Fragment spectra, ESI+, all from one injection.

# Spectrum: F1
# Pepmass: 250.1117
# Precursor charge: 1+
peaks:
(107.037 61) (120.079 42)(C8H10N+) (134.046 590)(C5H4N5+) (140.027 54)(C5H6N3S+) (149.999 73)
(152.056 55) (165.022 253)(C6H5N4S+ loss of C5H11N) (167.025 53) (182.049 999)(C6H8N5S+ loss of C5H8) (183.052 47)
(184.045 46) (194.050 103)(C7H8N5S+ loss of C4H8)
Annotation: C11H16N5S+; most likely C11H15N5S as [M+H]+. No structure assigned. Likely class: Imidazopyrimidines. It comes off at 5.7 min.
Ranked candidates for C11H15N5S [M+H]+: 0.34 N-(3-methylbut-2-enyl)-2-methylsulfanyl-7H-purin-6-amine, CSc1nc(NCC=C(C)C)c2[nH]cnc2n1 | 0.66 other

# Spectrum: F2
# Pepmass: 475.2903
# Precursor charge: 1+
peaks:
(120.080 238)(C8H10N+) (219.148 147)(C13H19N2O+) (229.154 999)(C11H21N2O3+) (230.158 123)
Annotation: Ion formula C25H39N4O5+; adduct and structure open. It comes off at 4.6 min.

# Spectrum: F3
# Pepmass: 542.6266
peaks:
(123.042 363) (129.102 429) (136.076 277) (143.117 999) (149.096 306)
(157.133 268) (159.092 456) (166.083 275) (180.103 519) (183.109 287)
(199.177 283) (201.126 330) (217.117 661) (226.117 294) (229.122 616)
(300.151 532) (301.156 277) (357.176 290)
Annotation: No annotation. It comes off at 5.5 min.

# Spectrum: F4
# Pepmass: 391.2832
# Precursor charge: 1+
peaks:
(105.071 430)(C8H9+) (107.086 358)(C8H11+) (119.084 307)(C9H11+) (121.101 248)(C9H13+) (133.100 476)(C10H13+)
(145.100 643)(C11H13+) (147.117 513)(C11H15+) (159.116 310)(C12H15+) (161.131 342)(C12H17+) (173.133 352)(C13H17+)
(185.131 246)(C14H17+) (187.147 240)(C14H19+) (213.162 330)(C16H21+) (229.158 291)(C16H21O+) (319.240 363)(C24H31+ loss of H8O4)
(337.251 811)(C24H33O+ loss of 3 H2O) (355.262 999)(C24H35O2+ loss of 2 H2O) (356.264 361)
Annotation: Ion formula C24H39O4+; adduct and structure open. Likely class: Steroids and steroid derivatives. It comes off at 5.7 min.

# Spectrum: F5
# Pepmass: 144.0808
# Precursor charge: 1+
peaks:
(74.080 103) (91.055 186)(C7H7+ loss of C3H3N) (102.044 95) (103.051 90) (104.053 107)
(113.037 90)(C9H5+ loss of CH5N) (115.054 999)(C9H7+ loss of CH3N) (115.090 98) (116.059 176) (117.058 803)
(118.063 101) (126.046 106) (127.053 354)(C10H7+ loss of NH3) (128.048 112)(C9H6N+ loss of CH4) (128.064 186)
(129.061 101) (142.065 439) (144.080 892)(precursor)
Annotation: Ion formula C10H10N+; adduct and structure open. Likely class: Indoles and derivatives. It comes off at 1.3 min.

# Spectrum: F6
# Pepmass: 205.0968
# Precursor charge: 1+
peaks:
(91.054 41)(C7H7+) (103.053 41) (115.054 279)(C9H7+ loss of C2H6N2O2) (116.055 50) (117.057 269)
(118.065 989)(C8H8N+ loss of C3H5NO2) (119.067 92) (130.064 256)(C9H8N+ indolylmethyl (quinolinium)) (132.080 311)(C9H10N+ loss of C2H3NO2) (142.064 312)(C10H8N+ loss of CH5NO2)
(143.073 519) (144.080 457)(C10H10N+ loss of CH3NO2) (145.083 52) (146.060 999)(C9H8NO+ loss of C2H5NO) (147.063 149)
(159.092 154)(C10H11N2+ tryptophan immonium) (170.059 217)(C11H8NO+ loss of H2O + NH3) (188.070 197)(C11H10NO2+ loss of NH3)
Annotation: Level 2: Tryptophan | C11H12N2O2 | [M+H]+ | NC(Cc1c[nH]c2ccccc12)C(=O)O A positional isomer or stereoisomer could give the same spectrum. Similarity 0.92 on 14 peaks. It comes off at 0.9 min.

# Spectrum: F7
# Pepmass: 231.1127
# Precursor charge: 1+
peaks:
(91.057 102) (103.053 71)(C8H7+) (123.040 71) (130.065 256)(C9H8N+) (131.066 119)
(142.064 93)(C10H8N+ loss of C3H7NO2) (143.074 690) (145.081 93) (146.059 148)(C9H8NO+ loss of C4H7NO) (147.065 78)
(156.082 122) (157.088 121) (158.096 999)(C11H12N+ loss of C2H3NO2) (159.097 290) (167.070 101)
(168.081 388)(C12H10N+ loss of CH5NO2) (169.080 101) (188.072 125)(C11H10NO2+ loss of C2H5N)
Annotation: C13H15N2O2+; most likely C13H14N2O2 as [M+H]+. No structure assigned. It comes off at 2.1 min.
Ranked candidates for C13H14N2O2 [M+H]+: 0.37 Tetrahydroharman-3-carboxylic acid, CC1NC(C(=O)O)Cc2c1[nH]c1ccccc21 | 0.63 other

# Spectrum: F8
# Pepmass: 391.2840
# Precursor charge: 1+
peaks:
(107.085 149)(C8H11+) (133.100 241)(C10H13+) (145.100 331)(C11H13+) (147.117 353)(C11H15+) (159.115 314)(C12H15+)
(161.132 199)(C12H17+) (173.132 147)(C13H17+) (185.133 133)(C14H17+) (199.148 178)(C15H19+) (207.137 206)(C13H19O2+)
(213.163 282)(C16H21+) (227.181 151)(C17H23+) (261.183 143)(C17H25O2+) (319.241 152)(C24H31+ loss of H8O4) (337.251 402)(C24H33O+ loss of 3 H2O)
(355.262 999)(C24H35O2+ loss of 2 H2O) (356.265 265) (373.270 154)(C24H37O3+ loss of H2O)
Annotation: [M+H-H2O]+ of cholic acid (C24H40O5); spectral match. C1CC(C(C)CCC(=O)O)C2(C)C(O)CC3C(C(O)CC4CC(O)CCC43C)C12 Ambiguous: 3a,4b,7a-trihydroxy-5b-cholanoic acid (CC(CCC(=O)O)C1CCC2C3C(O)CC4C(O)C(O)CCC4(C)C3CCC12C) fits too. Compound class: Steroids and steroid derivatives. It comes off at 5.6 min.

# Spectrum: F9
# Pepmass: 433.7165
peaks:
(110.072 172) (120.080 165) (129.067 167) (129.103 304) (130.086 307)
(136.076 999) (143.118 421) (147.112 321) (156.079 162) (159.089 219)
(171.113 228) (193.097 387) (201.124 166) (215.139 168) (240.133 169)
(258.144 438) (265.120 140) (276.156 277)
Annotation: Unassigned. It comes off at 2.8 min.

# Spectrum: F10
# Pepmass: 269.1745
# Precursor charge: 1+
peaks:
(105.070 606)(C8H9+) (107.085 468)(C8H11+) (109.101 517)(C8H13+) (119.087 368) (121.101 395)(C9H13+)
(131.086 540)(C10H11+) (133.102 999)(C10H13+) (135.079 556)(C9H11O+) (145.102 628)(C11H13+) (147.115 401)(C11H15+)
(149.132 372)(C11H17+) (159.115 557)(C12H15+) (173.130 515)(C13H17+ loss of C2H8O4) (175.110 352)(C12H15O+ loss of C3H10O3) (179.105 754)(C11H15O2+ loss of C4H10O2)
(193.120 376)(C12H17O2+ loss of C3H8O2) (215.140 407)(C15H19O+ loss of 3 H2O) (233.152 508)(C15H21O2+ loss of 2 H2O)
Annotation: Ion formula C15H25O4+; adduct and structure open. Likely class: Prenol lipids. It comes off at 2.9 min.

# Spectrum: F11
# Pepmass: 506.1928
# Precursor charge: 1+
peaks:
(119.072 200) (120.080 88)(C8H10N+) (129.100 106)(C6H13N2O+) (136.076 350)(C8H10NO+) (146.060 124)(C9H8NO+)
(229.119 89) (230.138 130)(C11H20NO4+) (252.102 203)(C16H14NO2+) (254.117 237)(C16H16NO2+) (269.129 753)(C16H17N2O2+)
(270.129 136) (298.105 207) (315.133 999)(C17H19N2O4+) (316.137 239) (432.186 92)
(433.176 130)(C25H25N2O5+ loss of C2H3NO2) (478.196 140)(C26H28N3O6+ loss of CO) (479.199 101)
Annotation: C27H28N3O7+; most likely C27H27N3O7 as [M+H]+. No structure assigned. Likely class: Carboxylic acids and derivatives. It comes off at 3.1 min.
Ranked candidates for C27H27N3O7 [M+H]+: 0.14 NC1Cc2ccc(O)c(c2)Oc2ccc(cc2)CC(C(=O)O)NC(=O)C(Cc2ccc(O)cc2)NC1=O (in silico) | 0.03 NC1Cc2ccc(cc2)Oc2cc(ccc2O)CC(C(=O)O)N=C(O)C(Cc2ccc(O)cc2)N=C1O (in silico) | 0.83 other

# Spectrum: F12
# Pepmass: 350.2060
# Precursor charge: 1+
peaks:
(103.054 164)(C8H7+) (116.073 93) (120.080 999)(C8H10N+) (121.084 77) (123.041 85)(C2H7N2O4+)
(132.103 68)(C6H14NO2+) (136.074 112)(C8H10NO+) (143.114 70) (146.062 115) (156.079 81)(C11H10N+)
(157.133 199)(C8H17N2O+) (159.093 114)(C10H11N2+) (163.036 85) (166.086 69)(C9H12NO2+) (188.071 248)(C11H10NO2+)
(190.063 74)(C14H8N+) (203.137 93)(C9H19N2O3+) (222.111 62)(C12H16NO3+)
Annotation: C18H28N3O4+; most likely C18H27N3O4 as [M+H]+. No structure assigned. It comes off at 4.0 min.
Ranked candidates for C18H27N3O4 [M+H]+: 0.20 Phe-Ala-Ile, CCC(C)C(NC(=O)C(C)NC(=O)C(N)Cc1ccccc1)C(=O)O | 0.05 Ala-Phe-Leu, CC(C)CC(NC(=O)C(Cc1ccccc1)NC(=O)C(C)N)C(=O)O | 0.03 Ala-Leu-Phe, CC(C)CC(NC(=O)C(C)N)C(=O)NC(Cc1ccccc1)C(=O)O | 0.72 other

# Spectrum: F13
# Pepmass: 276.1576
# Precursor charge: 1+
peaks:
(103.054 48)(C8H7+) (105.037 46) (110.065 49) (123.043 999)(C7H7O2+) (124.048 146)
(131.049 48)(C9H7O+) (138.091 929)(C8H12NO+) (139.097 58) (140.104 48) (143.083 46)
(145.102 45)(C11H13+) (149.022 48)(C8H5O3+) (149.057 88) (152.107 65)(C9H14NO+) (153.113 106)
(154.122 81)(C9H16NO+) (249.151 44) (276.156 519)(precursor)
Annotation: C16H22NO3+; most likely C16H21NO3 as [M+H]+. No structure assigned. It comes off at 5.4 min.
Ranked candidates for C16H21NO3 [M+H]+: 0.19 O=C(C=CCCc1ccc(O)c(O)c1)N1CCCCC1 (in silico) | 0.81 other

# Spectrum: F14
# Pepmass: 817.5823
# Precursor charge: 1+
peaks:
(247.168 55)(C16H23O2+) (337.252 218)(C24H33O+) (338.256 55) (355.263 999)(C24H35O2+) (356.266 228)
(373.274 884)(C24H37O3+) (374.277 223) (391.284 49)(C24H39O4+)
Annotation: Ion formula C48H81O10+; adduct and structure open. It comes off at 5.5 min.
Ranked candidates for C24H40O5 [2M+H]+: 0.30 cholic acid, CC(CCC(=O)O)C1CCC2C3C(O)CC4CC(O)CCC4(C)C3CC(O)C12C | 0.70 other

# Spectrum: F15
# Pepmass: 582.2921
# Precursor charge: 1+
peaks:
(110.069 202) (129.102 225)(C6H13N2O+) (132.080 210)(C9H10N+) (136.074 967)(C8H10NO+) (137.079 334)
(159.088 183)(C5H11N4O2+) (188.070 614)(C11H10NO2+) (189.074 192) (205.097 590)(C11H13N2O2+) (215.137 244)(C10H19N2O3+)
(229.150 176) (245.091 228)(C13H13N2O3+) (249.160 912)(C14H21N2O2+) (250.160 279)(C18H20N+) (277.155 540)
(288.132 210) (306.144 999)(C15H20N3O4+) (316.126 226)
Annotation: C30H40N5O7+; most likely C30H39N5O7 as [M+H]+. No structure assigned. Likely class: Polypeptides. It comes off at 4.6 min.
Ranked candidates for C30H39N5O7 [M+H]+: 0.09 CCC(C)C(NC(=O)C(N)Cc1ccc(O)cc1)C(=O)NC(C(=O)NC(Cc1c[nH]c2ccccc12)C(=O)O)C(C)O (in silico) | 0.06 CC(C)CC(NC(=O)C(N)Cc1ccc(O)cc1)C(=O)NC(C(=O)NC(Cc1c[nH]c2ccccc12)C(=O)O)C(C)O (in silico) | 0.85 other

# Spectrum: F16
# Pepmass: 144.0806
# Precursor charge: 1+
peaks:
(89.039 52)(C7H5+ loss of C3H5N) (89.094 50) (91.054 101)(C7H7+ loss of C3H3N) (102.044 60) (103.038 40)
(115.054 999)(C9H7+ loss of CH3N) (116.060 173) (117.057 386) (118.063 95) (126.045 66)
(127.053 162)(C10H7+ loss of NH3) (128.051 136) (129.056 136) (142.064 96) (144.080 645)(precursor)
Annotation: Ion formula C10H10N+; adduct and structure open. It comes off at 1.4 min.

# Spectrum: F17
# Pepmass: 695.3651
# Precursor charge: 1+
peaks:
(221.129 54)(C12H17N2O2+) (222.112 666)(C12H16NO3+) (223.116 73) (236.129 37)(C13H18NO3+) (293.185 274)(C16H25N2O3+)
(294.190 43) (457.232 55) (474.259 52) (513.306 39) (531.317 49)
(695.365 999)(precursor)
Annotation: C37H51N4O9+; most likely C37H50N4O9 as [M+H]+. No structure assigned. Likely class: Phenols. It comes off at 4.0 min.
Ranked candidates for C37H50N4O9 [M+H]+: 0.19 NCCCN(CCCCN(CCCNC(=O)CCc1ccc(O)c(O)c1)C(=O)CCc1ccc(O)c(O)c1)C(=O)CCc1ccc(O)c(O)c1 | 0.19 O=C(CCc1ccc(O)c(O)c1)NCCCNCCCCN(CCCNC(=O)CCc1ccc(O)c(O)c1)C(=O)CCc1ccc(O)c(O)c1 (in silico) | 0.62 other

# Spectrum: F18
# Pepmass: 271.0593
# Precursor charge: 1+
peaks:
(91.057 85) (135.038 79) (137.022 304)(C7H5O3+) (138.030 82) (141.069 111)(C11H9+)
(145.065 100) (149.094 177) (155.048 109)(C11H7O+) (159.080 85) (169.064 352)(C12H9O+)
(175.039 81)(C10H7O3+ loss of C5H4O2) (183.044 127)(C12H7O2+ loss of C3H4O3) (197.058 183)(C13H9O2+ loss of C2H2O3) (201.050 81) (215.071 447)(C13H11O3+ loss of C2O2)
(225.055 436)(C14H9O3+ loss of CH2O2) (253.048 206)(C15H9O4+ loss of H2O) (271.059 999)(precursor)
Annotation: Ion formula C15H11O5+; adduct and structure open. It comes off at 4.5 min.

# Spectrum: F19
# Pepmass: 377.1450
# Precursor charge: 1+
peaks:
(110.071 48)(C5H8N3+) (120.080 135)(C8H10N+) (129.102 58)(C6H13N2O+) (130.088 40)(C6H12NO2+) (147.112 57)(C6H15N2O2+)
(172.086 194)(C10H10N3+) (198.068 91) (200.080 66)(C11H10N3O+) (216.077 87)(C11H10N3O2+) (243.087 999)
(244.090 170) (359.132 40)(C17H19N4O5+ loss of H2O) (377.145 280)(precursor)
Annotation: Best structure, with high confidence: Riboflavin, Cc1cc2nc3c(=O)[nH]c(=O)nc-3n(CC(O)C(O)C(O)CO)c2cc1C (C17H20N4O6, [M+H]+). Likely class: Pteridines and derivatives. It comes off at 3.2 min.
Ranked candidates for C17H20N4O6 [M+H]+: 0.90 Riboflavin, Cc1cc2nc3c(=O)[nH]c(=O)nc-3n(CC(O)C(O)C(O)CO)c2cc1C | 0.10 other

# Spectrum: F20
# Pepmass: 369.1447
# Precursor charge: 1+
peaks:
(118.065 63)(C8H8N+) (123.044 294)(C7H7O2+) (130.066 83)(C9H8N+) (132.081 98)(C9H10N+) (144.080 117)(C10H10N+)
(146.060 442)(C9H8NO+) (147.063 45) (159.091 473)(C10H11N2+) (160.097 61) (170.061 91)(C11H8NO+)
(188.070 999)(C11H10NO2+) (189.073 150) (205.097 74)(C11H13N2O2+)
Annotation: Level 3: related to the [M+H]+ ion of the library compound, O=C(CCc1ccccc1)NC(Cc1c[nH]c2ccccc12)C(=O)O, with +O2 (+31.9898 Da). So [M+H]+ of C20H20N2O5. Probably two more oxygens; the site is not known. The formula is firmer than the structure. It comes off at 4.8 min.

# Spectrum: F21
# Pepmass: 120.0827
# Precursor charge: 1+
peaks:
(91.054 165)(C7H7+ loss of CH3N) (92.057 53) (102.045 109) (103.054 999)(C8H7+ loss of NH3) (104.057 176)
(105.057 53) (117.057 49) (118.065 197) (120.081 196)(precursor)
Annotation: Ion formula C8H10N+; adduct and structure open. It comes off at 0.5 min.

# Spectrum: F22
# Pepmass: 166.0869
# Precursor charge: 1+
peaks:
(91.054 53)(C7H7+ benzyl/tropylium) (102.047 40) (103.055 943)(C8H7+ loss of CH5NO2) (104.057 132) (120.081 999)(C8H10N+ phenylalanine immonium)
(121.084 113)
Annotation: Best structure, with high confidence: Phenylalanine, NC(Cc1ccccc1)C(=O)O (C9H11NO2, [M+H]+). It comes off at 0.5 min.
Ranked candidates for C9H11NO2 [M+H]+: 0.92 Phenylalanine, NC(Cc1ccccc1)C(=O)O | 0.08 other

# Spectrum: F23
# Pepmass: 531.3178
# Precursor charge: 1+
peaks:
(129.135 57) (155.076 48) (165.051 76)(C4H9N2O5+) (187.071 50)(C7H11N2O4+) (187.106 53)(C8H15N2O3+)
(222.112 999)(C12H16NO3+) (223.117 154) (252.146 59) (256.138 49) (293.184 720)
(294.187 133) (295.077 65) (295.196 53)(C11H27N4O5+) (325.067 61) (400.138 54)
(412.111 51) (466.164 50) (531.316 274)(precursor)
Annotation: Kukoamine A, O=C(CCc1ccc(O)c(O)c1)NCCCNCCCCNCCCNC(=O)CCc1ccc(O)c(O)c1 or a close isomer (C28H42N4O6, [M+H]+). It comes off at 2.1 min.
Ranked candidates for C28H42N4O6 [M+H]+: 0.48 Kukoamine A, O=C(CCc1ccc(O)c(O)c1)NCCCNCCCCNCCCNC(=O)CCc1ccc(O)c(O)c1 | 0.38 Kukoamine B, NCCCN(CCCCNCCCNC(=O)CCc1ccc(O)c(O)c1)C(=O)CCc1ccc(O)c(O)c1 | 0.05 Kukoamine C, NCCCN(CCCCN(CCCN)C(=O)CCc1ccc(O)c(O)c1)C(=O)CCc1ccc(O)c(O)c1 | 0.03 NCCCNCCCCNCCCN(C(=O)CCc1ccc(O)c(O)c1)C(=O)CCc1ccc(O)c(O)c1 | 0.06 other

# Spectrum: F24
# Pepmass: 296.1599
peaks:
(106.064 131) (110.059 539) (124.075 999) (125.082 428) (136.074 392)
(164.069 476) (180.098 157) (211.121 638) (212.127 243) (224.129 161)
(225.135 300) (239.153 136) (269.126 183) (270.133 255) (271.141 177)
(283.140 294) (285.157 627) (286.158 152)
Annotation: Unknown. It comes off at 5.4 min.

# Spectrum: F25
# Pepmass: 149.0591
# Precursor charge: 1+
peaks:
(73.877 65) (89.098 59) (91.054 142)(C7H7+ loss of C2H2O2) (93.037 66) (93.073 139)
(94.040 77) (102.048 119) (103.054 475)(C8H7+ loss of CH2O2) (104.060 214) (107.049 999)(C7H7O+ loss of C2H2O)
(108.050 86) (108.068 81) (118.067 70) (119.051 99) (121.036 61)
(121.063 303)(C8H9O+ loss of CO) (132.082 70) (149.059 238)(precursor)
Annotation: C9H9O2+; most likely C9H8O2 as [M+H]+. No structure assigned. It comes off at 3.3 min.

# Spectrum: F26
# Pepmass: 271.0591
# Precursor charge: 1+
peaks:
(115.051 92) (141.068 147)(C11H9+) (145.029 84)(C9H5O2+) (153.017 90)(C7H5O4+) (160.133 65)
(169.064 343)(C12H9O+) (170.068 111) (196.072 55) (197.059 271)(C13H9O2+ loss of C2H2O3) (198.064 70)
(200.048 58) (203.056 61) (215.069 473)(C13H11O3+ loss of C2O2) (216.073 92) (225.053 112)(C14H9O3+ loss of CH2O2)
(243.063 124)(C14H11O4+ loss of CO) (253.046 121) (271.059 999)(precursor)
Annotation: Ion formula C15H11O5+; adduct and structure open. Likely class: Isoflavonoids. It comes off at 4.6 min.

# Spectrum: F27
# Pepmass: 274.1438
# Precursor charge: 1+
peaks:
(105.070 89)(C8H9+) (115.054 367)(C9H7+) (119.049 64)(C8H7O+) (123.043 284)(C7H7O2+) (133.064 249)(C9H9O+)
(143.049 182)(C10H7O+) (147.044 291)(C9H7O2+) (148.047 40) (151.098 78) (152.106 95)(C9H14NO+)
(161.059 288)(C10H9O2+) (171.044 215)(C11H7O2+) (189.054 999)(C11H9O3+ loss of C5H11N) (190.057 141) (274.142 150)(precursor)
Annotation: Ion formula C16H20NO3+; adduct and structure open. It comes off at 5.6 min.

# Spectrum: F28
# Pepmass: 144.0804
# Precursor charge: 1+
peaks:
(88.018 200) (91.054 389)(C7H7+ loss of C3H3N) (97.076 250) (101.038 173)(C8H5+ loss of C2H5N) (107.080 264)
(115.054 860)(C9H7+ loss of CH3N) (116.049 400)(C8H6N+ loss of C2H4) (117.056 376) (118.065 169)(C8H8N+ loss of C2H2) (127.055 427)(C10H7+ loss of NH3)
(128.051 389) (129.056 210) (133.075 186) (136.075 210) (141.054 183)
(142.066 284) (142.099 162) (144.080 999)(precursor)
Annotation: Ion formula C10H10N+; adduct and structure open. It comes off at 1.3 min.

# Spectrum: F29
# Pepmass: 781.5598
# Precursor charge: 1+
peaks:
(101.071 62) (173.129 419) (199.147 58)(C15H19+) (201.122 121) (255.210 60)(C19H27+)
(258.147 44) (260.193 49) (261.188 57) (330.137 49) (337.251 98)(C24H33O+)
(355.262 999)(C24H35O2+) (356.266 297) (373.273 431)(C24H37O3+) (374.274 136) (391.284 48)(C24H39O4+)
(398.206 44) (490.248 46) (643.334 50)
Annotation: Ion formula C48H77O8+; adduct and structure open. Likely class: Steroids and steroid derivatives. It comes off at 5.1 min.

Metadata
The study covers: Homo sapiens, Rattus norvegicus
MS platform: maXis
Preparation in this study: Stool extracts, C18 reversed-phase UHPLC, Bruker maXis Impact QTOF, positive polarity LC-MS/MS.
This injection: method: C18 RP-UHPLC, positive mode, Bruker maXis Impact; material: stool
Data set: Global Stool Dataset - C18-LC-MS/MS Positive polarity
